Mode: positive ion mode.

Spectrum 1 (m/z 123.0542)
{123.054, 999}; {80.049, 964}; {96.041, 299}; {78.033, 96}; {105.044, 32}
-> [M+H]+ of C6H6N2O: Nicotinamide, NC(=O)c1cccnc1. Likely class: Pyridines and derivatives. Estimated probability 0.90. tR 10.5 min.
Possible structures for C6H6N2O [M+H]+ (probability): Nicotinamide, NC(=O)c1cccnc1, p=0.90; something else, p=0.10
Fragment ions: 123.054 = precursor; 80.049 = C5H6N+ loss of HNCO; 78.033 = C5H4N+ loss of CH3NO

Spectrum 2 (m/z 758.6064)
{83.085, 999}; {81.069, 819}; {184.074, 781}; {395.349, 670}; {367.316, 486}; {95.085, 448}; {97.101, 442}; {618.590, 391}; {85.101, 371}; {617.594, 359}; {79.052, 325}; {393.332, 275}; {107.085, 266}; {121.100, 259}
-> The ion is C43H85NO7P+. Estimated probability 0.95. tR 7.7 min.
Fragment ions: 618.590 = C37H81NO3P+ loss of C6H4O4; 617.594 = C38H82O3P+ loss of C5H3NO4; 395.349 = C25H47O3+; 393.332 = C25H45O3+; 367.316 = C23H43O3+; 121.100 = C9H13+; 107.085 = C8H11+; 97.101 = C7H13+; 95.085 = C7H11+; 85.101 = C6H13+; 83.085 = C6H11+; 81.069 = C6H9+; 79.052 = C6H7+

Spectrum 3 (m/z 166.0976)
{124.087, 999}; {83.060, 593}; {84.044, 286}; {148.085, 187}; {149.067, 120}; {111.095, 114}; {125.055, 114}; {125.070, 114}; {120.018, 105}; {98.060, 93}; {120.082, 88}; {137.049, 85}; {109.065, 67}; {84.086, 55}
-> C8H12N3O+; most likely C8H11N3O as [M+H]+. No structure assigned. Estimated probability 0.94. tR 7.8 min.
Possible structures for C8H11N3O [M+H]+ (probability): CC(=O)Nc1cnc(C)nc1C (in silico), p=0.07; N-(2,5-dimethylpyrimidin-4-yl)acetamide, CC(=O)Nc1nc(C)ncc1C (in silico), p=0.07; N-(4,6-dimethylpyrimidin-2-yl)acetamide, CC(=O)Nc1nc(C)cc(C)n1, p=0.06; 1-(4,6-dimethyl-1,3,5-triazin-2-yl)propan-2-one, CC(=O)Cc1nc(C)nc(C)n1, p=0.06; N-(2,6-dimethylpyrimidin-4-yl)acetamide, CC(=O)Nc1cc(C)nc(C)n1 (in silico), p=0.03; something else, p=0.71
Fragment ions: 148.085 = C8H10N3+ loss of H2O; 125.070 = C6H9N2O+ loss of C2H3N; 124.087 = C6H10N3+ loss of C2H2O; 109.065 = C7H9O+ loss of CH3N3; 98.060 = C5H8NO+ loss of C3H4N2; 84.044 = C4H6NO+ loss of C4H6N2; 83.060 = C4H7N2+ loss of C4H5NO

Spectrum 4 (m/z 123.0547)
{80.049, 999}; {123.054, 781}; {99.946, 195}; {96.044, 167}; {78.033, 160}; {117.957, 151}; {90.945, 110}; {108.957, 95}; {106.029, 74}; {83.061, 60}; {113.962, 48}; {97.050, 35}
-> [M+H]+ of C6H6N2O: Nicotinamide, NC(=O)c1cccnc1. Likely class: Pyridines and derivatives. Estimated probability 0.95. tR 9.5 min.
Possible structures for C6H6N2O [M+H]+ (probability): Nicotinamide, NC(=O)c1cccnc1, p=0.95; something else, p=0.05
Fragment ions: 123.054 = precursor; 106.029 = C6H4NO+ loss of NH3; 96.044 = C5H6NO+ loss of HCN; 80.049 = C5H6N+ loss of HNCO; 78.033 = C5H4N+ loss of CH3NO

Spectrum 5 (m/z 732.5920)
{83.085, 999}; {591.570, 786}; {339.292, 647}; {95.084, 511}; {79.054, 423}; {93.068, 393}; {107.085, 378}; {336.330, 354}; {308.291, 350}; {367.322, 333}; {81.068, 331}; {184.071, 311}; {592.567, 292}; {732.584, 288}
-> The ion is C41H83NO7P+. Estimated probability 0.99. tR 8.1 min.
Fragment ions: 732.584 = precursor; 591.570 = C39H75O3+ loss of C2H8NO4P; 308.291 = C20H38NO+; 107.085 = C8H11+; 95.084 = C7H11+; 93.068 = C7H9+; 83.085 = C6H11+; 81.068 = C6H9+; 79.054 = C6H7+

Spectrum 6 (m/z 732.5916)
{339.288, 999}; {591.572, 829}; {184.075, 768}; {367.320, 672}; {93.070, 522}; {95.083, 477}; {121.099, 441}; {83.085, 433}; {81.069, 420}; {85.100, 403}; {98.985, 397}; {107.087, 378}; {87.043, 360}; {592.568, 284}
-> The ion is C41H83NO7P+. Likely class: Glycerophospholipids. Estimated probability 0.96. tR 8.1 min.
Fragment ions: 591.572 = C39H75O3+ loss of C2H8NO4P; 367.320 = C23H43O3+; 339.288 = C21H39O3+; 121.099 = C9H13+; 93.070 = C7H9+; 87.043 = C4H7O2+; 85.100 = C6H13+; 83.085 = C6H11+; 81.069 = C6H9+

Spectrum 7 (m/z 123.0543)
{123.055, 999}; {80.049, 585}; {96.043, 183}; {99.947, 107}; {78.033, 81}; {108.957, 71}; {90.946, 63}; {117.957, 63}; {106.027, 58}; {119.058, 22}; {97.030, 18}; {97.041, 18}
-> [M+H]+ of C6H6N2O: Nicotinamide, NC(=O)c1cccnc1. Estimated probability 0.96. tR 9.5 min.
Possible structures for C6H6N2O [M+H]+ (probability): Nicotinamide, NC(=O)c1cccnc1, p=0.96; something else, p=0.04
Fragment ions: 123.055 = precursor; 106.027 = C6H4NO+ loss of NH3; 96.043 = C5H6NO+ loss of HCN; 80.049 = C5H6N+ loss of HNCO; 78.033 = C5H4N+ loss of CH3NO

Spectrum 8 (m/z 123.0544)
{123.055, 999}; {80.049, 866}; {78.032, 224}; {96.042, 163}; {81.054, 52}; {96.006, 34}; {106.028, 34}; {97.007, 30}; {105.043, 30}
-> [M+H]+ of C6H6N2O: Nicotinamide, NC(=O)c1cccnc1. Estimated probability 0.90. tR 10.4 min.
Possible structures for C6H6N2O [M+H]+ (probability): Nicotinamide, NC(=O)c1cccnc1, p=0.90; something else, p=0.10
Fragment ions: 123.055 = precursor; 80.049 = C5H6N+ loss of HNCO; 78.032 = C5H4N+ loss of CH3NO

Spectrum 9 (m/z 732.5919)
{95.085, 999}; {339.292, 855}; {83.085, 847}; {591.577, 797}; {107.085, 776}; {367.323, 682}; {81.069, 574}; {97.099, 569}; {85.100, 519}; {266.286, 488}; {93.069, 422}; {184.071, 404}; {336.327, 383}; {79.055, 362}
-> The ion is C41H83NO7P+. Likely class: Glycerophospholipids. Estimated probability 0.96. tR 8.1 min.
Fragment ions: 336.327 = C22H42NO+; 107.085 = C8H11+; 97.099 = C7H13+; 95.085 = C7H11+; 93.069 = C7H9+; 85.100 = C6H13+; 83.085 = C6H11+; 81.069 = C6H9+; 79.055 = C6H7+

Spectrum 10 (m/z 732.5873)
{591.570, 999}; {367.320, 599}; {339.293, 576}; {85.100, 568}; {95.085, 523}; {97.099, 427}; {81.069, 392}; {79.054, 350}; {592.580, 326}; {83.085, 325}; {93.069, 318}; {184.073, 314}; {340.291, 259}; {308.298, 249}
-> The ion is C41H83NO7P+. Likely class: Glycerophospholipids. Estimated probability 0.96. tR 7.6 min.
Fragment ions: 591.570 = C39H75O3+ loss of C2H8NO4P; 367.320 = C23H43O3+; 97.099 = C7H13+; 95.085 = C7H11+; 93.069 = C7H9+; 85.100 = C6H13+; 83.085 = C6H11+; 81.069 = C6H9+; 79.054 = C6H7+

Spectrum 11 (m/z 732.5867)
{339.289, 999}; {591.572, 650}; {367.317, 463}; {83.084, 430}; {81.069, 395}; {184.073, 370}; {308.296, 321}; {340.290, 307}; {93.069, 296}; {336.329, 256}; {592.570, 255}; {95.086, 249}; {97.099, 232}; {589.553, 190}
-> The ion is C41H83NO7P+. Estimated probability 0.96. tR 7.4 min.
Fragment ions: 591.572 = C39H75O3+ loss of C2H8NO4P; 589.553 = C39H73O3+ loss of C2H10NO4P; 367.317 = C23H43O3+; 339.289 = C21H39O3+; 308.296 = C20H38NO+; 97.099 = C7H13+; 95.086 = C7H11+; 93.069 = C7H9+; 83.084 = C6H11+; 81.069 = C6H9+

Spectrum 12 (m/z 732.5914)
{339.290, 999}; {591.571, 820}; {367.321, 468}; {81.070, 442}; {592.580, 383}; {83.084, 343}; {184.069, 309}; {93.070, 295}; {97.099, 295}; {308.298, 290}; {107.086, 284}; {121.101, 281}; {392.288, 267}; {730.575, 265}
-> The ion is C41H83NO7P+. Estimated probability 0.96. tR 7.8 min.
Fragment ions: 591.571 = C39H75O3+ loss of C2H8NO4P; 392.288 = C20H43NO4P+; 121.101 = C9H13+; 107.086 = C8H11+; 97.099 = C7H13+; 93.070 = C7H9+; 83.084 = C6H11+; 81.070 = C6H9+

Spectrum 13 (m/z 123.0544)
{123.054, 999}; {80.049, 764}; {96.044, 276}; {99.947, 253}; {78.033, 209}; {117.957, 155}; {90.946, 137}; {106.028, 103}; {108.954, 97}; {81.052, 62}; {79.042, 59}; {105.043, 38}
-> [M+H]+ of C6H6N2O: Nicotinamide, NC(=O)c1cccnc1. Estimated probability 0.96. tR 9.5 min.
Possible structures for C6H6N2O [M+H]+ (probability): Nicotinamide, NC(=O)c1cccnc1, p=0.96; something else, p=0.04
Fragment ions: 123.054 = precursor; 106.028 = C6H4NO+ loss of NH3; 105.043 = C6H5N2+ loss of H2O; 96.044 = C5H6NO+ loss of HCN; 80.049 = C5H6N+ loss of HNCO; 78.033 = C5H4N+ loss of CH3NO

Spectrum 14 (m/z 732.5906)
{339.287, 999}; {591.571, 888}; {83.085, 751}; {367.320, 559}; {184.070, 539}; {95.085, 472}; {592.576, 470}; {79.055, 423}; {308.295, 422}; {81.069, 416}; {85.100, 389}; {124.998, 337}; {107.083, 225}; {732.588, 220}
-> The ion is C41H83NO7P+. Likely class: Glycerophospholipids. Estimated probability 0.99. tR 7.6 min.
Fragment ions: 591.571 = C39H75O3+ loss of C2H8NO4P; 367.320 = C23H43O3+; 339.287 = C21H39O3+; 308.295 = C20H38NO+; 107.083 = C8H11+; 95.085 = C7H11+; 85.100 = C6H13+; 83.085 = C6H11+; 81.069 = C6H9+; 79.055 = C6H7+

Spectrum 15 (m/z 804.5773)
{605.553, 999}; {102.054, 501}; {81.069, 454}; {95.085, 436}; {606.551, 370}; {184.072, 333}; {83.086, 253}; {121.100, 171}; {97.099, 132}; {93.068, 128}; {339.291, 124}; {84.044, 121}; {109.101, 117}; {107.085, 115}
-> C43H83NO10P+; most likely C43H82NO10P as [M+H]+. No structure assigned. Likely class: Glycerophospholipids. Estimated probability 0.93. tR 8.3 min.
Possible structures for C43H82NO10P [M+H]+ (probability): CCCCCCCCC=CCCCCCCCC(=O)OC(COC(=O)CCCCCCCCCCCCCCCCC)COP(=O)(O)OCCNCC(=O)O, p=0.30; PT(18:0/18:1(9Z)), CCCCCCCCC=CCCCCCCCC(=O)OC(COC(=O)CCCCCCCCCCCCCCCCC)COP(=O)(O)OC(C)C(N)C(=O)O, p=0.12; CCCCCCCCC=CCCCCCCCC(=O)OC(COC(=O)CCCCCCCCCCCCCCCCC)COP(=O)(O)OCC(NC)C(=O)O, p=0.04; something else, p=0.54
Fragment ions: 121.100 = C9H13+; 109.101 = C8H13+; 107.085 = C8H11+; 102.054 = C4H8NO2+; 97.099 = C7H13+; 95.085 = C7H11+; 93.068 = C7H9+; 84.044 = C4H6NO+; 83.086 = C6H11+; 81.069 = C6H9+

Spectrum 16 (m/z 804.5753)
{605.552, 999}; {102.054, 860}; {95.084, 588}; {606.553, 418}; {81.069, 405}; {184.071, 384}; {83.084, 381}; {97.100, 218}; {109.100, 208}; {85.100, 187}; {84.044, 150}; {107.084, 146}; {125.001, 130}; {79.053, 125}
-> C43H83NO10P+; most likely C43H82NO10P as [M+H]+. No structure assigned. Likely class: Glycerophospholipids. Estimated probability 0.93. tR 7.8 min.
Possible structures for C43H82NO10P [M+H]+ (probability): CCCCCCCCC=CCCCCCCCC(=O)OC(COC(=O)CCCCCCCCCCCCCCCCC)COP(=O)(O)OCCNCC(=O)O, p=0.30; PT(18:0/18:1(9Z)), CCCCCCCCC=CCCCCCCCC(=O)OC(COC(=O)CCCCCCCCCCCCCCCCC)COP(=O)(O)OC(C)C(N)C(=O)O, p=0.12; CCCCCCCCC=CCCCCCCCC(=O)OC(COC(=O)CCCCCCCCCCCCCCCCC)COP(=O)(O)OCC(NC)C(=O)O, p=0.04; something else, p=0.54
Fragment ions: 605.552 = C39H73O4+ loss of C4H10NO6P; 109.100 = C8H13+; 107.084 = C8H11+; 102.054 = C4H8NO2+; 97.100 = C7H13+; 95.084 = C7H11+; 85.100 = C6H13+; 84.044 = C4H6NO+; 83.084 = C6H11+; 81.069 = C6H9+; 79.053 = C6H7+

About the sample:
Organisms in the study include: Mus musculus, Trypanosoma cruzi
Instrument: maXis
Dataset: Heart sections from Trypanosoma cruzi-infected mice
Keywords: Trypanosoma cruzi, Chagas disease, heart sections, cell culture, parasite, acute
